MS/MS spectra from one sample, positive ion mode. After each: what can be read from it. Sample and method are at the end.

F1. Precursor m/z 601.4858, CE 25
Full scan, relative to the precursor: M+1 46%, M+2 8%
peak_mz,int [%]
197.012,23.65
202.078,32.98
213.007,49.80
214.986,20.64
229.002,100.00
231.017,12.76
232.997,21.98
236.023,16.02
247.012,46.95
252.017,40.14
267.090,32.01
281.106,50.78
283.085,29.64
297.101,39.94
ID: Not annotated. Eluted at 29.9 min.

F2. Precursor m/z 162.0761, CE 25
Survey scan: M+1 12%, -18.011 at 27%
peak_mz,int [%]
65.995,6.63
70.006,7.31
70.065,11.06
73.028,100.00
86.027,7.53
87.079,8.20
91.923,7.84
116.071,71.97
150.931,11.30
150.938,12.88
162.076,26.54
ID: The ion is C6H12NO4+. Eluted at 29.7 min.
Peak formulas, by exact mass: m/z 162.076 precursor; m/z 116.071 C5H10NO2+ (CH2O2 lost); m/z 87.079 C5H11O+ (CHNO3 lost); m/z 73.028 C3H5O2+ (C3H7NO2 lost); m/z 70.065 C4H8N+ (C2H4O4 lost)

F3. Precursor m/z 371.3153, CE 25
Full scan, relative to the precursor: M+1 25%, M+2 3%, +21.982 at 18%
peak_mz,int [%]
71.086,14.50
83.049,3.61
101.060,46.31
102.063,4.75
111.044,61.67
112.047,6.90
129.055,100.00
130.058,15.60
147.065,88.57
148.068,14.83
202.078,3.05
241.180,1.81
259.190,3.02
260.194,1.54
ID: Formula C22H42O4, ion [M+H]+. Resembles Di(2-ethylhexyl) adipate (C(CC)CC(CC)COC(=O)CCCCC(=O)OCC(CC)CCCC) but not peak for peak; possibly an isomer. Belongs to Lipids and lipid-like molecules > Fatty Acyls. Eluted at 29.9 min.
Peak formulas, by exact mass: m/z 259.190 C14H27O4+ (C8H16 lost); m/z 241.180 C14H25O3+ (C8H18O lost); m/z 147.065 C6H11O4+; m/z 129.055 C6H9O3+; m/z 111.044 C6H7O2+; m/z 101.060 C5H9O2+; m/z 83.049 C5H7O+; m/z 71.086 C5H11+

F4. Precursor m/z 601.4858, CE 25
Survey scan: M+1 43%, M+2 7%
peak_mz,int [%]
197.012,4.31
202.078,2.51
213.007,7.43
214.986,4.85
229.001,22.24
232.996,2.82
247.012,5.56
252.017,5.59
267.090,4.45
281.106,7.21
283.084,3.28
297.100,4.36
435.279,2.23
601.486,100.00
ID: Unassigned. Eluted at 32.2 min.

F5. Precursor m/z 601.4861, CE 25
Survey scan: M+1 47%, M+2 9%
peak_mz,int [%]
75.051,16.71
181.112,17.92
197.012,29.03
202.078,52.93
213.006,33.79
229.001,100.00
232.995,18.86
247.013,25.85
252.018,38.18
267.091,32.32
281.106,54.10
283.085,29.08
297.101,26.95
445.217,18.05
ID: No annotation. Eluted at 31.1 min.

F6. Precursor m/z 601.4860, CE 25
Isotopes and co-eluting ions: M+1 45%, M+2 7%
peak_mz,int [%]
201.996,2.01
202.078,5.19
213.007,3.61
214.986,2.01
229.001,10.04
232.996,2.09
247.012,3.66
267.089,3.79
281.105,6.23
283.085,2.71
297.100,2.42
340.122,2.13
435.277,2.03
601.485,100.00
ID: Not annotated. Eluted at 31.9 min.

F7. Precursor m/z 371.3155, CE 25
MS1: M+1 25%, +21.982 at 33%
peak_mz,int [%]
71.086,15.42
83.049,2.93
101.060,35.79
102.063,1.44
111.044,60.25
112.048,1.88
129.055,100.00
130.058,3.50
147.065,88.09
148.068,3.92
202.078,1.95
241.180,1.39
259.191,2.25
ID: [M+H]+ of Di(2-ethylhexyl) adipate (C22H42O4); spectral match. CCCCC(CC)COC(=O)CCCCC(=O)OCC(CC)CCCC. Eluted at 31.9 min.
Peak formulas, by exact mass: m/z 259.191 C14H27O4+ (C8H16 lost); m/z 241.180 C14H25O3+ (C8H18O lost); m/z 147.065 C6H11O4+; m/z 129.055 C6H9O3+; m/z 111.044 C6H7O2+; m/z 101.060 C5H9O2+; m/z 83.049 C5H7O+; m/z 71.086 C5H11+

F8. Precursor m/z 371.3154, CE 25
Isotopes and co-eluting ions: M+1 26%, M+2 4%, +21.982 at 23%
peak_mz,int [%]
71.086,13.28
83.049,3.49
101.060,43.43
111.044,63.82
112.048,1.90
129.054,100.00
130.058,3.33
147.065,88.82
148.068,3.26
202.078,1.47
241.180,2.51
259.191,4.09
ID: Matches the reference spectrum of Di(2-ethylhexyl) adipate. Formula C22H42O4, ion [M+H]+, structure CCCCC(CC)COC(=O)CCCCC(=O)OCC(CC)CCCC. Eluted at 29.9 min.
Peak formulas, by exact mass: m/z 259.191 C14H27O4+ (C8H16 lost); m/z 241.180 C14H25O3+ (C8H18O lost); m/z 147.065 C6H11O4+; m/z 129.054 C6H9O3+; m/z 111.044 C6H7O2+; m/z 101.060 C5H9O2+; m/z 83.049 C5H7O+; m/z 71.086 C5H11+

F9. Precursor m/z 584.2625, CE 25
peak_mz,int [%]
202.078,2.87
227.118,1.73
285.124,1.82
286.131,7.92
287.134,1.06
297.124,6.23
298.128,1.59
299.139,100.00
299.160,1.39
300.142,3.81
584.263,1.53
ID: Not annotated. Eluted at 31.4 min.

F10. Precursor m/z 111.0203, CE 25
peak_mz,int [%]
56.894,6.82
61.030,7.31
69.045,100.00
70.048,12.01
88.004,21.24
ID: Unknown. Eluted at 29.9 min.

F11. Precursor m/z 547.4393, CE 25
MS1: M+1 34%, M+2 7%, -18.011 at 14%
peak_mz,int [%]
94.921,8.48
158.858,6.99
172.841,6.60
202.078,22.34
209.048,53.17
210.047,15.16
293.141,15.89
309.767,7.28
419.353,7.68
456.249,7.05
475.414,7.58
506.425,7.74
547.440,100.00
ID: No annotation. Eluted at 30.4 min.

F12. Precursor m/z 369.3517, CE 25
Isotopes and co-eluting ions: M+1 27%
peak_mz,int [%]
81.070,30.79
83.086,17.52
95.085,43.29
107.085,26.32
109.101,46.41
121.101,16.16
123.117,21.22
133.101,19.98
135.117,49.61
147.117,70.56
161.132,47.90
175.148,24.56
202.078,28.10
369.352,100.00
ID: The ion is C27H45+. Likely class: Steroids and steroid derivatives. Eluted at 30.3 min.
Peak formulas, by exact mass: m/z 369.352 precursor; m/z 175.148 C13H19+ (C14H26 lost); m/z 161.132 C12H17+; m/z 147.117 C11H15+; m/z 135.117 C10H15+; m/z 133.101 C10H13+; m/z 123.117 C9H15+; m/z 121.101 C9H13+; m/z 109.101 C8H13+; m/z 107.085 C8H11+; m/z 95.085 C7H11+; m/z 83.086 C6H11+; m/z 81.070 C6H9+

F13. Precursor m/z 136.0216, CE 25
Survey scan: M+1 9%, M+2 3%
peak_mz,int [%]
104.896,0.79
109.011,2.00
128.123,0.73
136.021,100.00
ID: The ion is C7H6NS+. Eluted at 31.1 min.
Peak formulas, by exact mass: m/z 136.021 precursor; m/z 109.011 C6H5S+ (HCN lost)

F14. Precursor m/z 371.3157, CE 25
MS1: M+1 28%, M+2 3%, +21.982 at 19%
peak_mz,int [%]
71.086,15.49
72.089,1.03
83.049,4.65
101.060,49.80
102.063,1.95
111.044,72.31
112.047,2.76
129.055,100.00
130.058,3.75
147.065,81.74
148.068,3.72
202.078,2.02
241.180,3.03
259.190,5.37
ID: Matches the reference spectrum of Di(2-ethylhexyl) adipate. Formula C22H42O4, ion [M+H]+, structure CCCCC(CC)COC(=O)CCCCC(=O)OCC(CC)CCCC. Class: Lipids and lipid-like molecules > Fatty Acyls. Eluted at 31.4 min.
Peak formulas, by exact mass: m/z 259.190 C14H27O4+ (C8H16 lost); m/z 241.180 C14H25O3+ (C8H18O lost); m/z 147.065 C6H11O4+; m/z 129.055 C6H9O3+; m/z 111.044 C6H7O2+; m/z 101.060 C5H9O2+; m/z 83.049 C5H7O+; m/z 71.086 C5H11+

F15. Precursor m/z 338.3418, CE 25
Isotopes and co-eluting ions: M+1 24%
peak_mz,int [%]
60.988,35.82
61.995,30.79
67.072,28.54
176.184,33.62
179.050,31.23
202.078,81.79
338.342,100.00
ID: Not annotated. Eluted at 29.9 min.

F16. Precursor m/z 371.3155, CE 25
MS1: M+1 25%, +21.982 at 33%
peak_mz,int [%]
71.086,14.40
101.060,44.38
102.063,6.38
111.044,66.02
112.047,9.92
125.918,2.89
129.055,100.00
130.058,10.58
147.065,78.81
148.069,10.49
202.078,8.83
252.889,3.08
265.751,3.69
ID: [M+H]+ of C22H42O4. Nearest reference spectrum Di(2-ethylhexyl) adipate, CCCCC(CC)COC(=O)CCCCC(=O)OCC(CC)CCCC; the fit is partial, so an isomer is as likely. Class: Lipids and lipid-like molecules / Fatty Acyls. Eluted at 31.9 min.
Peak formulas, by exact mass: m/z 147.065 C6H11O4+; m/z 129.055 C6H9O3+; m/z 111.044 C6H7O2+; m/z 101.060 C5H9O2+; m/z 71.086 C5H11+

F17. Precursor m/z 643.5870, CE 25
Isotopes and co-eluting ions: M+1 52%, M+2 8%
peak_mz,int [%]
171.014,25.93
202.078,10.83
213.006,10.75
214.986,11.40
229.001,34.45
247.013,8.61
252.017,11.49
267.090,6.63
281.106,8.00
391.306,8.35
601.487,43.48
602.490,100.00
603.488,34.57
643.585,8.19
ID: No annotation. Eluted at 30.4 min.

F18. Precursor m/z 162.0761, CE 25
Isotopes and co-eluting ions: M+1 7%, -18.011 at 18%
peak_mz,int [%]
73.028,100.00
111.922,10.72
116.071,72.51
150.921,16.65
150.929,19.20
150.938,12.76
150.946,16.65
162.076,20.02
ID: The ion is C6H12NO4+. Likely class: Carboxylic acids and derivatives. Eluted at 29.9 min.
Peak formulas, by exact mass: m/z 162.076 precursor; m/z 116.071 C5H10NO2+ (CH2O2 lost); m/z 73.028 C3H5O2+ (C3H7NO2 lost)

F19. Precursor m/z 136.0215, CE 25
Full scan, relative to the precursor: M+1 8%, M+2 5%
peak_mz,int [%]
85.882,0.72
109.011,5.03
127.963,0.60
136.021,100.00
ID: The ion is C7H6NS+. Eluted at 31.9 min.
Peak formulas, by exact mass: m/z 136.021 precursor; m/z 109.011 C6H5S+ (HCN lost)

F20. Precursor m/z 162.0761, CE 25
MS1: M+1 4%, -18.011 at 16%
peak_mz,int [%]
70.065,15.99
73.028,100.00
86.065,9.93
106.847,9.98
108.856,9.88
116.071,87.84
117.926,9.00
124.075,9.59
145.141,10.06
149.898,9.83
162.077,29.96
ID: The ion is C6H12NO4+. Eluted at 31.6 min.
Peak formulas, by exact mass: m/z 162.077 precursor; m/z 116.071 C5H10NO2+ (CH2O2 lost); m/z 73.028 C3H5O2+ (C3H7NO2 lost); m/z 70.065 C4H8N+ (C2H4O4 lost)

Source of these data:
Source: Homo sapiens
Instrument: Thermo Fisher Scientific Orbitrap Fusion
Sample metadata: clinical group: maternal vitamin D sufficient (25-D >45 ng/mL); extract: methanol; material: infant stool; chromatography: Reversed phase; Phenomenex Luna C18 (100 mm x 1 mm, 3-micron, 100 angstrom Pore); vitamin d status: High; sample source: Infant Stool MS Ionization
Study: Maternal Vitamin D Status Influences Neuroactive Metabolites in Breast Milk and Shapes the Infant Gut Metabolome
